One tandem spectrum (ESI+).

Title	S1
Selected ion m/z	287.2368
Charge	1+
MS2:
• 107.0853 | 2 = C8H11+
• 109.1007 | 4 = C8H13+
• 121.1006 | 3 = C9H13+
• 123.1168 | 2 = C9H15+
• 128.9531 | 2
• 135.1169 | 3 = C10H15+
• 137.1327 | 2 = C10H17+
• 149.0595 | 2
• 159.1163 | 2 = C12H15+
• 161.1317 | 2 = C12H17+
• 173.1321 | 2 = C13H17+
• 175.1481 | 2 = C13H19+
• 177.0674 | 8
• 201.1636 | 10 = C15H21+
• 227.1787 | 2 = C17H23+
• 229.1944 | 4 = C17H25+
• 231.1396 | 2
• 231.1735 | 3 = C16H23O+
• 243.2103 | 3 = C18H27+
• 269.1903 | 3
• 269.2260 | 13 = C20H29+
• 287.2367 | 100 = precursor
Assignment: The ion is C20H31O+. RT 15.7 min.

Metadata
Source: Homo sapiens
Mass spectrometer: LTQ Orbitrap Velos
Study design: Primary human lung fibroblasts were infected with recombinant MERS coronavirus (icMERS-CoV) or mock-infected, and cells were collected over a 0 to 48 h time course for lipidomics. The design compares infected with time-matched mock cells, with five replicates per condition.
Time: 12 h
Treatment: icMERS-CoV infection
Method: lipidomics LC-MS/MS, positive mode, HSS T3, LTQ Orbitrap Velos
Material: primary lung fibroblasts
Title: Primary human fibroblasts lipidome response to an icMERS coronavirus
